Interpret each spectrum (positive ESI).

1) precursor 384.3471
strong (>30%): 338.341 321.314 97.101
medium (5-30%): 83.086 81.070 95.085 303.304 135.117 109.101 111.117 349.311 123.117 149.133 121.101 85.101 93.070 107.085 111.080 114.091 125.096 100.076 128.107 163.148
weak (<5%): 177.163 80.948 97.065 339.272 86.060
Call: Likely formula C23H45NO3 ([M+H]+, ion C23H46NO3+). RT = 6.8 min.
Structure candidates for C23H45NO3 [M+H]+, most likely first: 23-amino-23-oxotricosanoic acid, NC(=O)CCCCCCCCCCCCCCCCCCCCCC(=O)O 14%; other 86%
Peak formulas, by exact mass: 81.070 C6H9+; 83.086 C6H11+; 85.101 C6H13+; 93.070 C7H9+; 95.085 C7H11+; 97.101 C7H13+; 100.076 C5H10NO+; 107.085 C8H11+; 109.101 C8H13+; 111.080 C7H11O+; 111.117 C8H15+; 114.091 C6H12NO+; 121.101 C9H13+; 123.117 C9H15+; 125.096 C8H13O+; 128.107 C7H14NO+; 135.117 C10H15+; 149.133 C11H17+; 163.148 C12H19+; 177.163 C13H21+; 303.304 C22H39+ loss of CH7NO3; 321.314 C22H41O+ loss of CH5NO2; 338.341 C22H44NO+ loss of CH2O2

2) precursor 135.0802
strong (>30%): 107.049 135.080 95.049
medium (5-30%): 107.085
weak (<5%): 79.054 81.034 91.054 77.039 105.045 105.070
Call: The ion is C9H11O+. Likely class: Phenol ethers. RT = 6.0 min.
Peak formulas, by exact mass: 95.049 C6H7O+ loss of C3H4; 107.049 C7H7O+ loss of C2H4; 107.085 C8H11+ loss of CO; 135.080 C9H11O+ precursor

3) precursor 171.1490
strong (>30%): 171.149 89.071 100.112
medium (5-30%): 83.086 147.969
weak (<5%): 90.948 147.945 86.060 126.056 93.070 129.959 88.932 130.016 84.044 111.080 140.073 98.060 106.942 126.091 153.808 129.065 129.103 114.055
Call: Likely formula C9H18N2O ([M+H]+, ion C9H19N2O+). RT = 6.6 min.
Structure candidates for C9H18N2O [M+H]+, most likely first: 1-Cyclohexyl-3-ethylurea, CCNC(=O)NC1CCCCC1 24%; 2-amino-N-cyclohexylpropanamide, CC(N)C(=O)NC1CCCCC1 7%; other 69%
Peak formulas, by exact mass: 83.086 C6H11+ loss of C3H8N2O; 89.071 C3H9N2O+ loss of C6H10; 100.112 C6H14N+ loss of C3H5NO; 171.149 C9H19N2O+ precursor

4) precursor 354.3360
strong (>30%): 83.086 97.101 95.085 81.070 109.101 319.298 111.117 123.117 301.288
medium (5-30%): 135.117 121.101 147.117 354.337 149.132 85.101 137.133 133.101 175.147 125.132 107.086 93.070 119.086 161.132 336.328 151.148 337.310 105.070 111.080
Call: Level 3: related to the [M+H]+ ion of a known compound, NCCCCCCCCCCCCCCCC(=O)C1CCCCC1, with +O (+15.9949 Da). Formula C22H43NO2, [M+H]+. The link is tentative. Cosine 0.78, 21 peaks. RT = 6.4 min.
Peak formulas, by exact mass: 81.070 C6H9+; 83.086 C6H11+; 85.101 C6H13+; 93.070 C7H9+; 95.085 C7H11+; 97.101 C7H13+; 107.086 C8H11+; 109.101 C8H13+; 111.080 C7H11O+; 111.117 C8H15+; 121.101 C9H13+; 123.117 C9H15+; 125.132 C9H17+; 135.117 C10H15+; 149.132 C11H17+; 319.298 C22H39O+ loss of H2O + NH3; 337.310 C22H41O2+ loss of NH3; 354.337 C22H44NO2+ precursor

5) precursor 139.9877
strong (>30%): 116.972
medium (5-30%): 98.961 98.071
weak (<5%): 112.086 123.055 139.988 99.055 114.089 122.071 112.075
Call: No annotation. RT = 7.1 min

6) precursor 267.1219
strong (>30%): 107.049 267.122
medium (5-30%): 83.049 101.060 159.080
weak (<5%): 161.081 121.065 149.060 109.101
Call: The ion is C14H19O5+. RT = 6.4 min.
Peak formulas, by exact mass: 83.049 C5H7O+; 101.060 C5H9O2+; 107.049 C7H7O+; 159.080 C11H11O+; 267.122 C14H19O5+ precursor

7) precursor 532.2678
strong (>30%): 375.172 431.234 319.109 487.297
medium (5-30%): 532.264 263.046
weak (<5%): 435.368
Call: Unknown. RT = 6.1 min

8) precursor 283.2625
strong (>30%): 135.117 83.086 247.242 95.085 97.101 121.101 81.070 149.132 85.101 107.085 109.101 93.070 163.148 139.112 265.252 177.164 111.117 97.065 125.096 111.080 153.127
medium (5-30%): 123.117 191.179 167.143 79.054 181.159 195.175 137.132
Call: The ion is C18H35O2+. RT = 6.8 min.
Peak formulas, by exact mass: 79.054 C6H7+; 81.070 C6H9+; 83.086 C6H11+; 85.101 C6H13+; 93.070 C7H9+; 95.085 C7H11+; 97.065 C6H9O+; 97.101 C7H13+; 107.085 C8H11+; 109.101 C8H13+; 111.080 C7H11O+; 111.117 C8H15+; 121.101 C9H13+; 123.117 C9H15+; 125.096 C8H13O+; 135.117 C10H15+; 137.132 C10H17+; 139.112 C9H15O+; 149.132 C11H17+; 153.127 C10H17O+; 167.143 C11H19O+; 181.159 C12H21O+; 195.175 C13H23O+ loss of C5H12O; 247.242 C18H31+ loss of 2 H2O; 265.252 C18H33O+ loss of H2O

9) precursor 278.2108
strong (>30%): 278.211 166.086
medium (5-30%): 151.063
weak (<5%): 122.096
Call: Best structure, with high confidence: 2-Ethylhexyl 4-(dimethylamino)benzoate, CCCCC(CC)COC(=O)c1ccc(N(C)C)cc1 (C17H27NO2, [M+H]+). RT = 6.3 min.
Structure candidates for C17H27NO2 [M+H]+, most likely first: 2-Ethylhexyl 4-(dimethylamino)benzoate, CCCCC(CC)COC(=O)c1ccc(N(C)C)cc1 93%; other 7%
Peak formulas, by exact mass: 151.063 C8H9NO2+•; 166.086 C9H12NO2+ (piece *OC(=O)c1ccc(N(C)C)cc1); 278.211 C17H28NO2+ precursor

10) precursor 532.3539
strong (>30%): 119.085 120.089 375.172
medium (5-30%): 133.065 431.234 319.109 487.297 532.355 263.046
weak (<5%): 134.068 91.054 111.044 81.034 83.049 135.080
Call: Unknown. RT = 6.4 min

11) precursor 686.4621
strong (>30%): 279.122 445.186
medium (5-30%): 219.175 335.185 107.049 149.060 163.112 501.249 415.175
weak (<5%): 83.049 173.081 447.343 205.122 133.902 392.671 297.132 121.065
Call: Likely formula C40H60O8 ([M+NH4]+, ion C40H64NO8+). RT = 7.0 min.
Structure candidates for C40H60O8 [M+NH4]+, most likely first: CC(C)(C)c1cc(CCC(=O)OCC2(COC(=O)CCc3cc(C(C)(C)C)c(O)c(C(C)(C)C)c3)COCOC2)cc(C(C)(C)C)c1O (in silico) 19%; CC(COC=O)(COC(=O)CCc1cc(C(C)(C)C)c(O)c(C(C)(C)C)c1)COC(=O)CCc1cc(C(C)(C)C)c(O)c(C(C)(C)C)c1 5%; other 76%
Peak formulas, by exact mass: 83.049 C5H7O+; 107.049 C7H7O+; 149.060 C9H9O2+; 163.112 C11H15O+; 219.175 C15H23O+; 279.122 C15H19O5+; 335.185 C19H27O5+; 415.175 C23H27O7+; 445.186 C24H29O8+; 501.249 C28H37O8+

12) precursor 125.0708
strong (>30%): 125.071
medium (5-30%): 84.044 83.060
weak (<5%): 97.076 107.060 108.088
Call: The ion is C6H9N2O+. RT = 7.1 min.
Peak formulas, by exact mass: 83.060 C4H7N2+ loss of C2H2O; 84.044 C4H6NO+ loss of C2H3N; 97.076 C5H9N2+ loss of CO; 107.060 C6H7N2+ loss of H2O; 125.071 C6H9N2O+ precursor

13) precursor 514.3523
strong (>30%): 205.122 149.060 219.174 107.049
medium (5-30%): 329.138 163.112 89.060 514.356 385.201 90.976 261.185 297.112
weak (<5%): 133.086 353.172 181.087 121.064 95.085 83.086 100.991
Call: The ion is C31H48NO5+. RT = 6.7 min.
Peak formulas, by exact mass: 107.049 C7H7O+; 149.060 C9H9O2+; 163.112 C11H15O+; 205.122 C13H17O2+; 219.174 C15H23O+; 261.185 C17H25O2+; 329.138 C19H21O5+; 385.201 C23H29O5+; 514.356 C31H48NO5+ precursor

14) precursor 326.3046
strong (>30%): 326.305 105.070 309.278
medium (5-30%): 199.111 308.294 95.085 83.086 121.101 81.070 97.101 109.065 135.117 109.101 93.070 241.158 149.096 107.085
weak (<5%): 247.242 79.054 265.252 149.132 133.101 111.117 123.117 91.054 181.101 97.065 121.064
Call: [M+H]+ of NAE 18:1, C20H39NO2. RT = 6.0 min.
Peak formulas, by exact mass: 79.054 C6H7+; 81.070 C6H9+; 83.086 C6H11+; 93.070 C7H9+; 95.085 C7H11+; 97.101 C7H13+; 105.070 C8H9+; 107.085 C8H11+; 109.065 C7H9O+; 109.101 C8H13+; 121.101 C9H13+; 133.101 C10H13+; 135.117 C10H15+; 149.096 C10H13O+; 149.132 C11H17+; 247.242 C18H31+ loss of C2H9NO2; 265.252 C18H33O+ loss of C2H7NO; 308.294 C20H38NO+ loss of H2O; 309.278 C20H37O2+ loss of NH3; 326.305 C20H40NO2+ precursor

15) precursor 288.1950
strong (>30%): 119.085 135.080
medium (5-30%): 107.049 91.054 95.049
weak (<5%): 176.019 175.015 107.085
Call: The ion is C18H26NO2+. Likely class: Benzene and substituted derivatives. RT = 6.0 min.
Peak formulas, by exact mass: 91.054 C7H7+; 95.049 C6H7O+; 107.049 C7H7O+; 119.085 C9H11+; 135.080 C9H11O+

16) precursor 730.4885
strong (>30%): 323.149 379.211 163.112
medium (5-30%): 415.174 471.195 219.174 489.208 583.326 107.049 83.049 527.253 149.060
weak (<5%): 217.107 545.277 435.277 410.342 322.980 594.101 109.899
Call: Likely formula C42H64O9 ([M+NH4]+, ion C42H68NO9+). Likely class: Benzene and substituted derivatives. RT = 6.9 min.
Structure candidates for C42H64O9 [M+NH4]+, most likely first: CCC(=O)OCC(CO)(COC(=O)CCc1cc(C(C)(C)C)c(O)c(C(C)(C)C)c1)COC(=O)CCc1cc(C(C)(C)C)c(O)c(C(C)(C)C)c1 (in silico) 12%; CC(C)(C)c1cc(CCC(=O)OCC(CO)(COCC2CO2)COC(=O)CCc2cc(C(C)(C)C)c(O)c(C(C)(C)C)c2)cc(C(C)(C)C)c1O (in silico) 8%; other 80%
Peak formulas, by exact mass: 83.049 C5H7O+; 107.049 C7H7O+; 149.060 C9H9O2+; 163.112 C11H15O+; 219.174 C15H23O+; 323.149 C17H23O6+; 379.211 C21H31O6+; 415.174 C23H27O7+

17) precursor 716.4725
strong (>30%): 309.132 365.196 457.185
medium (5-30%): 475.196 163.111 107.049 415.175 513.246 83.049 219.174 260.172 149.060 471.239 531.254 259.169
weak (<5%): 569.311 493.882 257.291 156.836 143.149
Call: Likely formula C41H62O9 ([M+NH4]+, ion C41H66NO9+). RT = 6.7 min.
Structure candidates for C41H62O9 [M+NH4]+, most likely first: CC(=O)OCC(CO)(COC(=O)CCc1cc(C(C)(C)C)c(O)c(C(C)(C)C)c1)COC(=O)CCc1cc(C(C)(C)C)c(O)c(C(C)(C)C)c1 (in silico) 18%; other 82%
Peak formulas, by exact mass: 83.049 C5H7O+; 107.049 C7H7O+; 149.060 C9H9O2+; 163.111 C11H15O+; 219.174 C15H23O+; 259.169 C17H23O2+; 309.132 C16H21O6+; 365.196 C20H29O6+; 415.175 C23H27O7+; 471.239 C27H35O7+; 475.196 C25H31O9+

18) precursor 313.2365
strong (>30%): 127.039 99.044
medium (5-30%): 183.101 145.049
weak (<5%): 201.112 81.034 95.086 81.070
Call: Likely formula C18H32O4 ([M+H]+, ion C18H33O4+). RT = 6.6 min.
Peak formulas, by exact mass: 99.044 C5H7O2+; 127.039 C6H7O3+; 145.049 C6H9O4+; 183.101 C10H15O3+

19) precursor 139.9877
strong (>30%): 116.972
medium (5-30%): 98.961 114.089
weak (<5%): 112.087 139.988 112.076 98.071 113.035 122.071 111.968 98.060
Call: Unknown. RT = 7.0 min

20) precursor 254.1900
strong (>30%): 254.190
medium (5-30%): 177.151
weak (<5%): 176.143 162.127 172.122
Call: The ion is C18H24N+. RT = 6.2 min.
Peak formulas, by exact mass: 162.127 C11H16N+ loss of C7H8; 176.143 C12H18N+ loss of C6H6; 177.151 C12H19N+•; 254.190 C18H24N+ precursor

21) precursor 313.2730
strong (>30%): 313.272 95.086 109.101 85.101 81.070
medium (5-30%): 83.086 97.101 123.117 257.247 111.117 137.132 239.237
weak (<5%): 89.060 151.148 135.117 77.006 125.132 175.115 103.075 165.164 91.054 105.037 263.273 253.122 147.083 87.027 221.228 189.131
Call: The ion is C19H37O3+. RT = 6.3 min.
Peak formulas, by exact mass: 81.070 C6H9+; 83.086 C6H11+; 85.101 C6H13+; 91.054 C7H7+; 95.086 C7H11+; 97.101 C7H13+; 103.075 C5H11O2+; 109.101 C8H13+; 111.117 C8H15+; 123.117 C9H15+; 125.132 C9H17+; 135.117 C10H15+; 137.132 C10H17+; 151.148 C11H19+; 165.164 C12H21+; 239.237 C16H31O+ loss of C3H6O2; 257.247 C16H33O2+ loss of C3H4O; 313.272 C19H37O3+ precursor

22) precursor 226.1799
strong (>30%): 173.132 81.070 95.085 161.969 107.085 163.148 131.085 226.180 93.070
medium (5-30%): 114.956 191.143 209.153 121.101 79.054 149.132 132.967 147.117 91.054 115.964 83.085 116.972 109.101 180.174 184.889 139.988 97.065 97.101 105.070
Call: Likely formula C13H23NO2 ([M+H]+, ion C13H24NO2+). RT = 6.6 min.
Peak formulas, by exact mass: 79.054 C6H7+; 81.070 C6H9+; 83.085 C6H11+; 91.054 C7H7+; 93.070 C7H9+; 95.085 C7H11+; 97.065 C6H9O+; 97.101 C7H13+; 105.070 C8H9+; 107.085 C8H11+; 109.101 C8H13+; 121.101 C9H13+; 131.085 C10H11+ loss of C3H13NO2; 147.117 C11H15+ loss of C2H9NO2; 149.132 C11H17+ loss of C2H7NO2; 163.148 C12H19+ loss of CH5NO2; 173.132 C13H17+ loss of 2 H2O + NH3; 180.174 C12H22N+ loss of CH2O2; 191.143 C13H19O+ loss of H2O + NH3; 209.153 C13H21O2+ loss of NH3; 226.180 C13H24NO2+ precursor

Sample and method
Species: Homo sapiens
MS platform: Q Exactive
Study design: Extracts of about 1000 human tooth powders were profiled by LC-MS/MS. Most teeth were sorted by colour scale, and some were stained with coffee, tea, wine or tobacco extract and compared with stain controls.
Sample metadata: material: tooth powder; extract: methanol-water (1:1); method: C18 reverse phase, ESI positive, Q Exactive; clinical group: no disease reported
Title: phase2 1000 teeth
